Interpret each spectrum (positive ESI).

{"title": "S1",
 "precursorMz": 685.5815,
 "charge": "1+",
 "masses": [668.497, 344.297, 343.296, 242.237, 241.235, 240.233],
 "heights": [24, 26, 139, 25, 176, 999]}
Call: The ion is C38H77N4O6+. (p = 0.97). Eluted at 368 s.
Peaks: 240.233 = C15H30NO+
Ranked candidates for C19H38N2O3 [2M+H]+: Lauramidopropyl betaine, CCCCCCCCCCCC(=O)NCCC[N+](C)(C)CC(=O)[O-], p=0.30; other, p=0.70

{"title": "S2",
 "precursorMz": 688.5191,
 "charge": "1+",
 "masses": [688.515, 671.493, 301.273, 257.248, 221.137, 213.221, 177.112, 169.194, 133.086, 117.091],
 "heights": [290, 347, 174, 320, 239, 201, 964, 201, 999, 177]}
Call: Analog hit: Polidocanol | CCCCCCCCCCCCOCCOCCOCCOCCOCCOCCOCCOCCOCCO | [M+NH4]+ | delta +88.0524 | +C4H8O2. Likely C34H70O12, observed as [M+NH4]+. Treat the relationship as a lead only. Eluted at 511 s.
Peaks: 117.091 = C6H13O2+; 169.194 = C12H25+; 213.221 = C14H29O+; 221.137 = C10H21O5+; 257.248 = C16H33O2+; 301.273 = C18H37O3+; 671.493 = C34H71O12+ (NH3 lost); 688.515 = C34H74NO12+ (precursor)

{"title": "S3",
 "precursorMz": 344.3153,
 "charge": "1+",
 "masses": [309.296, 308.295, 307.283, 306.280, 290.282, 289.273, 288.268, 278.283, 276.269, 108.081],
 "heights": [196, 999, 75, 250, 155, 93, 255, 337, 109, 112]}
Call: Ion C20H42NO3+, likely [M+H]+ of C20H41NO3; structure open. (p = 0.98). Eluted at 434 s.
Peaks: 108.081 = C7H10N+; 276.269 = C19H34N+ (CH8O3 lost); 278.283 = C19H36N+ (CH6O3 lost); 290.282 = C20H36N+ (3 H2O lost); 308.295 = C20H38NO+ (2 H2O lost)

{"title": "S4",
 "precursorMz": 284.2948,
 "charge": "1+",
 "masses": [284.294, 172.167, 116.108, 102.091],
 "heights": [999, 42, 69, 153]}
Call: Ion C18H38NO+, likely [M+H]+ of C18H37NO; structure open. Class: Fatty Acyls. (p = 0.90). Eluted at 620 s.
Peaks: 102.091 = C5H12NO+ (C13H26 lost); 116.108 = C6H14NO+ (C12H24 lost); 284.294 = C18H38NO+ (precursor)
Ranked candidates for C18H37NO [M+H]+: N-octyldecanamide, CCCCCCCCCC(=O)NCCCCCCCC, p=0.15; N,N-dimethylhexadecanamide, CCCCCCCCCCCCCCCC(=O)N(C)C, p=0.08; Dodecanamide, N-hexyl-, CCCCCCCCCCCC(=O)NCCCCCC, p=0.07; 8-methyl-N-octylnonanamide, CCCCCCCCNC(=O)CCCCCCC(C)C, p=0.05; other, p=0.65

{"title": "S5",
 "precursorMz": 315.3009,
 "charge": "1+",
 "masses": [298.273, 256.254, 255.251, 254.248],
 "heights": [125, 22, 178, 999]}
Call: Ion C18H39N2O2+, likely [M+H]+ of C18H38N2O2; structure open. (p = 0.99). Eluted at 411 s.
Peaks: 254.248 = C16H32NO+ (C2H7NO lost); 298.273 = C18H36NO2+ (NH3 lost)
Ranked candidates for C18H38N2O2 [M+H]+: N-[2-(2-hydroxyethylamino)ethyl]tetradecanamide, CCCCCCCCCCCCCC(=O)NCCNCCO, p=0.30; N-(2-aminoethyl)-N-(2-hydroxyethyl)tetradecanamide, CCCCCCCCCCCCCC(=O)N(CCN)CCO, p=0.07; other, p=0.63

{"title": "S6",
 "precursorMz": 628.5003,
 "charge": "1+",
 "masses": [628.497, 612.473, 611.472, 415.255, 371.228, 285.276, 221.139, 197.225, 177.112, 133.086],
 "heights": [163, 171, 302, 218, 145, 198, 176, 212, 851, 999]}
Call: Ion C32H70NO10+, likely [M+NH4]+ of C32H66O10; structure open. Class: Organooxygen compounds. (p = 1.00). Eluted at 570 s.
Peaks: 197.225 = C14H29+; 221.139 = C10H21O5+; 285.276 = C18H37O2+; 371.228 = C16H35O9+; 415.255 = C18H39O10+; 611.472 = C32H67O10+ (NH3 lost); 612.473 = C31H66NO10+ (CH4 lost); 628.497 = C32H70NO10+ (precursor)
Ranked candidates for C32H66O10 [M+NH4]+: CCCCCCCCCCCCCCOCCOCCOCCOCCOCCOCCOCCOCCOCCO, p=0.49; other, p=0.51

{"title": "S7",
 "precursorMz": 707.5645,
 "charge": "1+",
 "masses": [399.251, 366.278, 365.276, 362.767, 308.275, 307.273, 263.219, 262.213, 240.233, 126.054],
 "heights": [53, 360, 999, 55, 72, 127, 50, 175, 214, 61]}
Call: The ion is C38H76N4NaO6+. Class: Carboxylic acids and derivatives. (p = 0.98). Eluted at 368 s.
Peaks: 240.233 = C15H30NO+; 399.251 = C20H35N2O6+

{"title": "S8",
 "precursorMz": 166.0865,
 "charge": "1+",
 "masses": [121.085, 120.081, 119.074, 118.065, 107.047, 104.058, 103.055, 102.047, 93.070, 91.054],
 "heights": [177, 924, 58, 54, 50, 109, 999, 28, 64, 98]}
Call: C9H11NO2, seen as [M+H]+; assigned to Phenylalanine, NC(Cc1ccccc1)C(=O)O. Class: Carboxylic acids and derivatives. (p = 0.92). Eluted at 50 s.
Peaks: 91.054 = C7H7+ benzyl/tropylium; 93.070 = C7H9+ (piece *Cc1ccccc1); 103.055 = C8H7+ (CH5NO2 lost); 107.047 = C7H7O+ (C2H5NO lost); 118.065 = C8H8N+ (CH4O2 lost); 120.081 = C8H10N+ phenylalanine immonium
Ranked candidates for C9H11NO2 [M+H]+: Phenylalanine, NC(Cc1ccccc1)C(=O)O, p=0.92; other, p=0.08

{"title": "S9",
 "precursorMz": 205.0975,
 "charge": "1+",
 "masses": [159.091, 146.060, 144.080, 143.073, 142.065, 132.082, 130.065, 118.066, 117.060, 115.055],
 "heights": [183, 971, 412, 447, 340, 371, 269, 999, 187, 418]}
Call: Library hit: Tryptophan; C11H12N2O2; [M+H]+; NC(Cc1c[nH]c2ccccc12)C(=O)O. A positional isomer or stereoisomer could give the same spectrum. Compound class: Indoles and derivatives. Eluted at 133 s.
Peaks: 115.055 = C9H7+ (C2H6N2O2 lost); 118.066 = C8H8N+ (piece *c1c[nH]c2ccccc12); 130.065 = C9H8N+ indolylmethyl (quinolinium); 132.082 = C9H10N+ (piece *Cc1c[nH]c2ccccc12); 142.065 = C10H8N+ (CH5NO2 lost); 144.080 = C10H10N+ (CH3NO2 lost); 146.060 = C9H8NO+ (C2H5NO lost); 159.091 = C10H11N2+ tryptophan immonium

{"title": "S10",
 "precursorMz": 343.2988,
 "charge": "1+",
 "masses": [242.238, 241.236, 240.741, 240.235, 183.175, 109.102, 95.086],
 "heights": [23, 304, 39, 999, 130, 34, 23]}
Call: The ion is C19H39N2O3+. Class: Carboxylic acids and derivatives. (p = 1.00). Eluted at 369 s.
Peaks: 183.175 = C12H23O+ (C7H16N2O2 lost); 240.235 = C15H30NO+ (C4H9NO2 lost)

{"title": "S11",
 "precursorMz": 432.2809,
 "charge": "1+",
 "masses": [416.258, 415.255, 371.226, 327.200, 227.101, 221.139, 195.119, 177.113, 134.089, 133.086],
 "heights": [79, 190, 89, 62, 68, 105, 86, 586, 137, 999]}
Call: C18H38O10, seen as [M+NH4]+; assigned to Nonaethylene glycol, OCCOCCOCCOCCOCCOCCOCCOCCOCCO. Class: Organooxygen compounds. (p = 0.90). Eluted at 204 s.
Peaks: 195.119 = C15H15+; 221.139 = C10H21O5+ (piece *CCOCCOCCOCCOCCO); 327.200 = C14H31O8+ (piece *OCCOCCOCCOCCOCCOCCOCCO); 371.226 = C16H35O9+ (piece *OCCOCCOCCOCCOCCOCCOCCOCCO); 415.255 = C18H39O10+ (NH3 lost)
Ranked candidates for C18H38O10 [M+NH4]+: Nonaethylene glycol, OCCOCCOCCOCCOCCOCCOCCOCCOCCO, p=0.90; other, p=0.10

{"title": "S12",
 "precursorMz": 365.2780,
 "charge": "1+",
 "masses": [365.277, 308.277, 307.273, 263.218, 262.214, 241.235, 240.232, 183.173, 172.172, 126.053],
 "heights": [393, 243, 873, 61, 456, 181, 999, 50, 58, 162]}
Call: Lauramidopropyl betaine, CCCCCCCCCCCC(=O)NCCC[N+](C)(C)CC(=O)[O-] or a close isomer (C19H38N2O3, [M+Na]+). Class: Carboxylic acids and derivatives. (p = 0.97). Eluted at 367 s.
Peaks: 126.053 = C4H9NNaO2+; 183.173 = C12H23O+ (C7H15N2NaO2 lost); 240.232 = C15H30NO+ (C4H8NNaO2 lost); 365.277 = C19H38N2NaO3+ (precursor)
Ranked candidates for C19H38N2O3 [M+Na]+: Lauramidopropyl betaine, CCCCCCCCCCCC(=O)NCCC[N+](C)(C)CC(=O)[O-], p=0.97; other, p=0.03

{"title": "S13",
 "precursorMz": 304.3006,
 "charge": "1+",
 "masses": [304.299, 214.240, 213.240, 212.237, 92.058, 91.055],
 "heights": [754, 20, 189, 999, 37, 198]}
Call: Benzododecinium, CCCCCCCCCCCC[N+](C)(C)Cc1ccccc1 or a close isomer (C21H38N, [M]+). Class: Benzene and substituted derivatives. (p = 0.97). Eluted at 460 s.
Peaks: 91.055 = C7H7+; 212.237 = C14H30N+ (C7H8 lost); 304.299 = C21H38N+ (precursor)
Ranked candidates for C21H38N [M]+: Benzododecinium, CCCCCCCCCCCC[N+](C)(C)Cc1ccccc1, p=0.97; other, p=0.03

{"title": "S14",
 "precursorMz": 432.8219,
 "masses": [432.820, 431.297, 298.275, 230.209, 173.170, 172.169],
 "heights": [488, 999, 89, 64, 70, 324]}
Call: No confident match or formula. Eluted at 433 s.

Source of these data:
Organism listed for the study: Homo sapiens
Instrument: maXis
Preparation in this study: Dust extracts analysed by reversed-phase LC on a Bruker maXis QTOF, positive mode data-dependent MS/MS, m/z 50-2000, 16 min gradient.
This injection: material: child mattress dust; health: asthma
Project: Mattress Dust
Keywords: asthma
